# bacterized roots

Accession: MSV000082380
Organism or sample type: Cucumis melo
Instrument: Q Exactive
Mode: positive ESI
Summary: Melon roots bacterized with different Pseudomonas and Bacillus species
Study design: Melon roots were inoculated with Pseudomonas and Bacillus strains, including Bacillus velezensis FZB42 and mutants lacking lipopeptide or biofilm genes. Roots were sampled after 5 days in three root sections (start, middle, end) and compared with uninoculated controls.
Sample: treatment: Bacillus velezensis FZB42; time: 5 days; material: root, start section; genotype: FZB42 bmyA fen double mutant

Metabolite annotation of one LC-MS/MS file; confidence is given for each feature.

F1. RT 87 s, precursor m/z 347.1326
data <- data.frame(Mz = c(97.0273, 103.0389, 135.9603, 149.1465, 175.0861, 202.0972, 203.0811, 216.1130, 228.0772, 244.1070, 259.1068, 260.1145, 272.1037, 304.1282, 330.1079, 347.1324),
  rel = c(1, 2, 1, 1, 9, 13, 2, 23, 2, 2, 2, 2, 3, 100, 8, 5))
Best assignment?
The ion is C16H19N4O5+.
Peak formulas, by exact mass: 347.1324 C16H19N4O5+ (precursor); 330.1079 C16H16N3O5+ (loss of NH3); 304.1282 C15H18N3O4+ (loss of HNCO); 216.1130 C12H14N3O+; 202.0972 C11H12N3O+; 175.0861 C10H11N2O+

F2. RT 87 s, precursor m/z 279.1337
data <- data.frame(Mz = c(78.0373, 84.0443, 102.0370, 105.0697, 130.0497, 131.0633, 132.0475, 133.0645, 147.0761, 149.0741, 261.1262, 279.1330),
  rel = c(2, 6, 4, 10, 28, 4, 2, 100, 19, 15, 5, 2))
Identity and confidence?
Ion C14H19N2O4+, likely [M+H]+ of C14H18N2O4; structure open. Class: Carboxylic acids and derivatives.
Possible structures for C14H18N2O4 [M+H]+ (probability): 0.08 NC(=O)CCC(NCC=Cc1ccc(O)cc1)C(=O)O (in silico); 0.05 NC(CCC(=O)NC1CCOc2ccccc21)C(=O)O (in silico); 0.87 not listed
Peak formulas, by exact mass: 279.1330 C14H19N2O4+ (precursor); 147.0761 C5H11N2O3+; 133.0645 C9H9O+; 130.0497 C5H8NO3+; 105.0697 C8H9+; 84.0443 C4H6NO+

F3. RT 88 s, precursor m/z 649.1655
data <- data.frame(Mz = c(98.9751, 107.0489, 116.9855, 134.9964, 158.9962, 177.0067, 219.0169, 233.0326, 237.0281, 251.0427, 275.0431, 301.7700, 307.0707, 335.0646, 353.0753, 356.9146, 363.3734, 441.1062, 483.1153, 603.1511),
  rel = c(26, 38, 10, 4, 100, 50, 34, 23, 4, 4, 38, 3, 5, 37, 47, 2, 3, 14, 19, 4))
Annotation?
Unknown.

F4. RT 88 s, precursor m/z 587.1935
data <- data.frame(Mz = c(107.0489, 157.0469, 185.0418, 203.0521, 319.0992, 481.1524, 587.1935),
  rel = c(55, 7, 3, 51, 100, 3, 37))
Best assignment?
Ion C24H36NaO15+, likely [M+Na]+ of C24H36O15; structure open. Class: Fatty Acyls.
Possible structures for C24H36O15 [M+Na]+ (probability): 0.45 CC(C)(OC1OC(CO)C(O)C(O)C1O)C(O)C(=O)OCc1ccc(OC2OC(CO)C(O)C(O)C2O)cc1; 0.03 CC(C)(O)C(OC1OC(CO)C(O)C(O)C1O)C(=O)OCc1ccc(OC2OC(CO)C(O)C(O)C2O)cc1 (in silico); 0.52 not listed
Peak formulas, by exact mass: 587.1935 C24H36NaO15+ (precursor); 319.0992 C11H20NaO9+; 203.0521 C6H12NaO6+; 157.0469 C5H10NaO4+; 107.0489 C7H7O+

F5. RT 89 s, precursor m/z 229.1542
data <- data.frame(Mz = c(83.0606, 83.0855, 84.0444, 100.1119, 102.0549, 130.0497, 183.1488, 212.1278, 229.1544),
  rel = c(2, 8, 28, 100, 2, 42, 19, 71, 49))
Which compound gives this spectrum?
Ion C11H21N2O3+, likely [M+H]+ of C11H20N2O3; structure open. Class: Carboxylic acids and derivatives.
Possible structures for C11H20N2O3 [M+H]+ (probability): 0.49 2-amino-5-(cyclohexylamino)-5-oxopentanoic acid, NC(CCC(=O)NC1CCCCC1)C(=O)O; 0.51 not listed
Peak formulas, by exact mass: 229.1544 C11H21N2O3+ (precursor); 212.1278 C11H18NO3+ (loss of NH3); 183.1488 C10H19N2O+ (loss of CH2O2); 130.0497 C5H8NO3+ (loss of C6H13N); 100.1119 C6H14N+; 84.0444 C4H6NO+; 83.0855 C6H11+

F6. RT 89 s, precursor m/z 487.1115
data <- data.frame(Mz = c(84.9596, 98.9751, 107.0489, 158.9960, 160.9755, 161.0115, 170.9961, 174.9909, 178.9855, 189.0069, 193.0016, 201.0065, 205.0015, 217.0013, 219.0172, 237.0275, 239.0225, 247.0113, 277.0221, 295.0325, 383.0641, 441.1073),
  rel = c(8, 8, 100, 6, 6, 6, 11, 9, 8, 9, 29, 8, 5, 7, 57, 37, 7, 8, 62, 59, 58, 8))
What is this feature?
No confident match or formula.

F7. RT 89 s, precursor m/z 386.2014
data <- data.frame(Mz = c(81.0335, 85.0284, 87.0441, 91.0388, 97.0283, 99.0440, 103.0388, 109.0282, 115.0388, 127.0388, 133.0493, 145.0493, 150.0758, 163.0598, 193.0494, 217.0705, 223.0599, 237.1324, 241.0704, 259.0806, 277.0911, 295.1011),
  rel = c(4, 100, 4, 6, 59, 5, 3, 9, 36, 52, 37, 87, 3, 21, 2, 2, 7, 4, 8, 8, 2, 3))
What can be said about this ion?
Ion C15H32NO10+, likely [M+NH4]+ of C15H28O10; structure open.
Possible structures for C15H28O10 [M+NH4]+ (probability): 0.07 CCCCOC1OC(COC2OCC(O)C(O)C2O)C(O)C(O)C1O (in silico); 0.05 CCC(C)OC1OC(COC2OCC(O)C(O)C2O)C(O)C(O)C1O (in silico); 0.04 CC(C)COC1OC(COC2OCC(O)C(O)C2O)C(O)C(O)C1O (in silico); 0.84 not listed
Peak formulas, by exact mass: 163.0598 C6H11O5+; 145.0493 C6H9O4+; 133.0493 C5H9O4+; 127.0388 C6H7O3+; 115.0388 C5H7O3+; 109.0282 C6H5O2+; 99.0440 C5H7O2+; 97.0283 C5H5O2+; 91.0388 C3H7O3+; 87.0441 C4H7O2+; 85.0284 C4H5O2+

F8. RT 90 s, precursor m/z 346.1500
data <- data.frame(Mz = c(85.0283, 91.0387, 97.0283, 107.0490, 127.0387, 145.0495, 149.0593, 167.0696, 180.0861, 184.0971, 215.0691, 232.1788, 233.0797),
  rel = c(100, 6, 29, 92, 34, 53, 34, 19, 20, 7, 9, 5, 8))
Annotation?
The ion is C15H24NO8+.
Peak formulas, by exact mass: 233.0797 C13H13O4+; 215.0691 C13H11O3+; 184.0971 C9H14NO3+; 180.0861 C6H14NO5+; 167.0696 C9H11O3+; 149.0593 C9H9O2+; 145.0495 C6H9O4+; 127.0387 C6H7O3+; 107.0490 C7H7O+; 97.0283 C5H5O2+; 91.0387 C3H7O3+; 85.0283 C4H5O2+

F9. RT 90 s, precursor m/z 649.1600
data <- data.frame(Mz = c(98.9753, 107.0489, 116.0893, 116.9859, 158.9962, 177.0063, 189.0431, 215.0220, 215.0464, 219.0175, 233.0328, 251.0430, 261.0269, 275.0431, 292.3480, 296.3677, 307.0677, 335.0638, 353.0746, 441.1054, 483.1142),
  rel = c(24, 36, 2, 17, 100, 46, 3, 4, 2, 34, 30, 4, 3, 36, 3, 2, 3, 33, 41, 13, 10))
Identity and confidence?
Unassigned.

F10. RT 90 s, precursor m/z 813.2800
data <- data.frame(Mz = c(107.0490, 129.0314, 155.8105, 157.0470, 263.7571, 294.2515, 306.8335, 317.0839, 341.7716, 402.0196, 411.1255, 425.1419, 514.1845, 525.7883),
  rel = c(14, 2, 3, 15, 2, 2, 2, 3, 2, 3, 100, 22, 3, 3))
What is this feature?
Unknown.

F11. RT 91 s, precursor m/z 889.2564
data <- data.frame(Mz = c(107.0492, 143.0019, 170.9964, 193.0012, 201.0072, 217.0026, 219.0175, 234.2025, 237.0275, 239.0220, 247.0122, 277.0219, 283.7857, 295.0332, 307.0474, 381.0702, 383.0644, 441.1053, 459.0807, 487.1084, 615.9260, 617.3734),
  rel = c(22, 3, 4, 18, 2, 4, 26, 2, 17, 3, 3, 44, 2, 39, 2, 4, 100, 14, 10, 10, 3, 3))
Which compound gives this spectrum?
Unassigned.

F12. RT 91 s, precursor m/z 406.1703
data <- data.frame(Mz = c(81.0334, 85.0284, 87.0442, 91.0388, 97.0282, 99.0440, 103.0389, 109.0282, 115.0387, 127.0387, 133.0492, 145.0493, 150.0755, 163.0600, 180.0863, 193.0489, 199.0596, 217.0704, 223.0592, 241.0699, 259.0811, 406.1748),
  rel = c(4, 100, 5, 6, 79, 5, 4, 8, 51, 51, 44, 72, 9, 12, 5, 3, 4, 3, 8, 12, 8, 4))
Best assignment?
Ion C17H28NO10+, likely [M+NH4]+ of C17H24O10; structure open.
Possible structures for C17H24O10 [M+NH4]+ (probability): 0.43 OC1COC(OCC2OC(Oc3ccccc3)C(O)C(O)C2O)C(O)C1O; 0.22 OCC1OC(OCC2OC(Oc3ccccc3)C(O)C(O)C2O)C(O)C1O; 0.04 OCC1(O)COC(OCC2OC(Oc3ccccc3)C(O)C(O)C2O)C1O; 0.31 not listed
Peak formulas, by exact mass: 406.1748 C17H28NO10+ (precursor); 259.0811 C11H15O7+; 241.0699 C11H13O6+; 223.0592 C11H11O5+; 180.0863 C6H14NO5+; 163.0600 C6H11O5+; 150.0755 C5H12NO4+; 145.0493 C6H9O4+; 133.0492 C5H9O4+; 127.0387 C6H7O3+; 115.0387 C5H7O3+; 109.0282 C6H5O2+; 103.0389 C4H7O3+; 99.0440 C5H7O2+; 97.0282 C5H5O2+; 91.0388 C3H7O3+; 87.0442 C4H7O2+; 85.0284 C4H5O2+; 81.0334 C5H5O+

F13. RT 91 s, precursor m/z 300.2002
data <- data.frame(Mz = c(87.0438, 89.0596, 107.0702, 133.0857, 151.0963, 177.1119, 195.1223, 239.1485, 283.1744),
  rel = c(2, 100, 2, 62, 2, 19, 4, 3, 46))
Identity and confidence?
Hexaethylene glycol, OCCOCCOCCOCCOCCOCCO; C12H26O7, [M+NH4]+. No standard was run. Class: Organooxygen compounds.
Possible structures for C12H26O7 [M+NH4]+ (probability): 0.95 Hexaethylene glycol, OCCOCCOCCOCCOCCOCCO; 0.05 not listed
Peak formulas, by exact mass: 283.1744 C12H27O7+ (loss of NH3); 133.0857 C6H13O3+; 89.0596 C4H9O2+

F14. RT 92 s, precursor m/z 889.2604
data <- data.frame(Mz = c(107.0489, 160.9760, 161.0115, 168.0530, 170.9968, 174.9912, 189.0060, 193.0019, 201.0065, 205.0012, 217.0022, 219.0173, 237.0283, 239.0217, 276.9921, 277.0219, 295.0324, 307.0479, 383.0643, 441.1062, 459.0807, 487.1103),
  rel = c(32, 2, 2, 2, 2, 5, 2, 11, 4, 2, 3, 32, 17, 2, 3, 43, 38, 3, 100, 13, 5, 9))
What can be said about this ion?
Unassigned.

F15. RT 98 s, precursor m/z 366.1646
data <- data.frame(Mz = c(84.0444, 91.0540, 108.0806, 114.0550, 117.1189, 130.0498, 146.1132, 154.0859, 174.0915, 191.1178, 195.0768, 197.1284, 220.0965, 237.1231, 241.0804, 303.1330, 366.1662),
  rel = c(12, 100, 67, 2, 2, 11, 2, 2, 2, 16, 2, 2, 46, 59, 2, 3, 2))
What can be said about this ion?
Ion C17H24N3O6+, likely [M+H]+ of C17H23N3O6; structure open.
Possible structures for C17H23N3O6 [M+H]+ (probability): 0.23 NC(CCC(=O)NC(CCC(=O)NCc1ccccc1)C(=O)O)C(=O)O (in silico); 0.77 not listed
Peak formulas, by exact mass: 366.1662 C17H24N3O6+ (precursor); 237.1231 C12H17N2O3+; 220.0965 C12H14NO3+; 191.1178 C11H15N2O+; 130.0498 C5H8NO3+; 108.0806 C7H10N+; 91.0540 C7H7+; 84.0444 C4H6NO+

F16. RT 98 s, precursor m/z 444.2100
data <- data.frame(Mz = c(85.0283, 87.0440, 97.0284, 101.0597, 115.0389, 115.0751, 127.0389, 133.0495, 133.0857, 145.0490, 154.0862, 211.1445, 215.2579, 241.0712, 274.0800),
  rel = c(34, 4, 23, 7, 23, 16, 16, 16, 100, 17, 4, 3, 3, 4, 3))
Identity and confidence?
Ion C17H34NO12+, likely [M+NH4]+ of C17H30O12; structure open. Class: Fatty Acyls.
Peak formulas, by exact mass: 154.0862 C8H12NO2+; 145.0490 C6H9O4+; 133.0857 C6H13O3+; 133.0495 C5H9O4+; 127.0389 C6H7O3+; 115.0751 C6H11O2+; 115.0389 C5H7O3+; 101.0597 C5H9O2+; 97.0284 C5H5O2+; 85.0283 C4H5O2+

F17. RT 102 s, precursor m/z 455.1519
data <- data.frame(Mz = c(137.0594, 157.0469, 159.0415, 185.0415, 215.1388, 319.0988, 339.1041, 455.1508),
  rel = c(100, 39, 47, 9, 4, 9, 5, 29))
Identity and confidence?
Ion C19H28NaO11+, likely [M+Na]+ of C19H28O11; structure open.
Peak formulas, by exact mass: 455.1508 C19H28NaO11+ (precursor); 339.1041 C14H20NaO8+; 319.0988 C11H20NaO9+; 185.0415 C6H10NaO5+; 159.0415 C8H8NaO2+; 157.0469 C5H10NaO4+; 137.0594 C8H9O2+

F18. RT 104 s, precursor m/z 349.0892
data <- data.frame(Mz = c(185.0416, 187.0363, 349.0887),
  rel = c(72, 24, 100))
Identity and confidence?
Ion C15H18NaO8+, likely [M+Na]+ of C15H18O8; structure open.
Possible structures for C15H18O8 [M+Na]+ (probability): 0.08 O=C(C=Cc1ccccc1O)OC1OC(CO)C(O)C(O)C1O; 0.05 O=C(O)C=Cc1ccccc1OC1OC(CO)C(O)C(O)C1O; 0.05 O=C(O)C=Cc1ccc(OC2OC(CO)C(O)C(O)C2O)cc1; 0.05 Coumaroyl Hexoside, O=C(C=Cc1ccc(O)cc1)OC1OC(CO)C(O)C(O)C1O; 0.77 not listed
Peak formulas, by exact mass: 349.0887 C15H18NaO8+ (precursor); 187.0363 C9H8NaO3+; 185.0416 C6H10NaO5+

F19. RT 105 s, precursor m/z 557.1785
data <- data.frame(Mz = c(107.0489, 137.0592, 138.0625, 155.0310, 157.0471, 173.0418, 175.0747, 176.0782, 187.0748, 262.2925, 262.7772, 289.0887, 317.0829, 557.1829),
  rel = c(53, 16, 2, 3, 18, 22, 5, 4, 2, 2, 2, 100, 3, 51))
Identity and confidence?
No annotation.

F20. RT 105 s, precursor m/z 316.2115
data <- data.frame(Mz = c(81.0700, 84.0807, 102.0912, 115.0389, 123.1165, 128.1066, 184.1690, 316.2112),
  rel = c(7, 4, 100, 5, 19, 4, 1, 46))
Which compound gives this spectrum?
Ion C16H30NO5+, likely [M+H]+ of C16H29NO5; structure open. Class: Fatty Acyls.
Possible structures for C16H29NO5 [M+H]+ (probability): 0.11 COC(=O)CCC(=O)OCCN1C(C)(C)CC(O)CC1(C)C; 0.03 CC1(C)CC(OC(=O)CCCC(=O)O)CC(C)(C)N1CCO (in silico); 0.03 COC(=O)CCC(=O)OC1CC(C)(C)N(CCO)C(C)(C)C1 (in silico); 0.83 not listed
Peak formulas, by exact mass: 316.2112 C16H30NO5+ (precursor); 128.1066 C7H14NO+; 123.1165 C9H15+; 115.0389 C5H7O3+; 102.0912 C5H12NO+; 81.0700 C6H9+

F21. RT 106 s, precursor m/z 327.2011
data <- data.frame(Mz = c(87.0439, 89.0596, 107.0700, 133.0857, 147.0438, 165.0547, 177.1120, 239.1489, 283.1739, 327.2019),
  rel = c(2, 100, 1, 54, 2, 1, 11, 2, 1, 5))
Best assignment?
The ion is C14H31O8+. Class: Organooxygen compounds.
Peak formulas, by exact mass: 327.2019 C14H31O8+ (precursor); 177.1120 C8H17O4+; 133.0857 C6H13O3+; 89.0596 C4H9O2+

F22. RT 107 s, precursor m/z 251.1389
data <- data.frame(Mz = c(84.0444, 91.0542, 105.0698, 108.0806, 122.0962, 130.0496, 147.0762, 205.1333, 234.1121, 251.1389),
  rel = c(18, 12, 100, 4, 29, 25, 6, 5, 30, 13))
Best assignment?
Ion C13H19N2O3+, likely [M+H]+ of C13H18N2O3; structure open. Class: Carboxylic acids and derivatives.
Possible structures for C13H18N2O3 [M+H]+ (probability): 0.23 2-amino-5-oxo-5-(2-phenylethylamino)pentanoic acid, NC(CCC(=O)NCCc1ccccc1)C(=O)O (in silico); 0.77 not listed
Peak formulas, by exact mass: 251.1389 C13H19N2O3+ (precursor); 234.1121 C13H16NO3+ (loss of NH3); 205.1333 C12H17N2O+ (loss of CH2O2); 147.0762 C5H11N2O3+; 130.0496 C5H8NO3+; 122.0962 C8H12N+; 105.0698 C8H9+; 91.0542 C7H7+; 84.0444 C4H6NO+

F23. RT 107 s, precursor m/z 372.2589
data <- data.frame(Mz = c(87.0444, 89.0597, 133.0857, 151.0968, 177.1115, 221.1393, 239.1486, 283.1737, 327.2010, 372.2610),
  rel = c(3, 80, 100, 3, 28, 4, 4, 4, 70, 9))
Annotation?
Ion C16H38NO8+, likely [M+NH4]+ of C16H34O8; structure open. Class: Organooxygen compounds.
Possible structures for C16H34O8 [M+NH4]+ (probability): 0.20 CCOCCOCCOCCOCCOCCOCCOCCO; 0.80 not listed
Peak formulas, by exact mass: 372.2610 C16H38NO8+ (precursor); 327.2010 C14H31O8+ (loss of C2H7N); 177.1115 C8H17O4+; 133.0857 C6H13O3+; 89.0597 C4H9O2+

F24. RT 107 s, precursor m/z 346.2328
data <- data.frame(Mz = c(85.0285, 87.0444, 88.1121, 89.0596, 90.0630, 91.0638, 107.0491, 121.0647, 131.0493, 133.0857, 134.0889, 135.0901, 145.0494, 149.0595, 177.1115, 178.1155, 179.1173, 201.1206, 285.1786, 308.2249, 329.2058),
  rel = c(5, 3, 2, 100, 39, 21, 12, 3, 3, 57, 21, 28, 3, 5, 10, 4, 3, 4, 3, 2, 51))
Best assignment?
Ion C16H32N3O5+; neutral C16H31N3O5, RDBE 3; structure open.
Peak formulas, by exact mass: 329.2058 C16H29N2O5+ (loss of NH3); 177.1115 C8H17O4+; 149.0595 C9H9O2+; 133.0857 C6H13O3+; 107.0491 C7H7O+; 89.0596 C4H9O2+; 85.0285 C4H5O2+

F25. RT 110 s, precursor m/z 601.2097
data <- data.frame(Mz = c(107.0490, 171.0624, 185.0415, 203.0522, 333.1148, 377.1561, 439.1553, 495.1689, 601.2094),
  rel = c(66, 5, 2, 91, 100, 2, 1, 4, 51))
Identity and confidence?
Ion C25H38NaO15+, likely [M+Na]+ of C25H38O15; structure open. Class: Organooxygen compounds.
Possible structures for C25H38O15 [M+Na]+ (probability): 0.11 CCC(C)(OC1OC(CO)C(O)C(O)C1O)C(O)C(=O)OCc1ccc(OC2OC(CO)C(O)C(O)C2O)cc1 (in silico); 0.03 CCC(C)(O)C(OC1OC(CO)C(O)C(O)C1O)C(=O)OCc1ccc(OC2OC(CO)C(O)C(O)C2O)cc1 (in silico); 0.86 not listed
Peak formulas, by exact mass: 601.2094 C25H38NaO15+ (precursor); 333.1148 C12H22NaO9+; 203.0522 C6H12NaO6+; 171.0624 C6H12NaO4+; 107.0490 C7H7O+
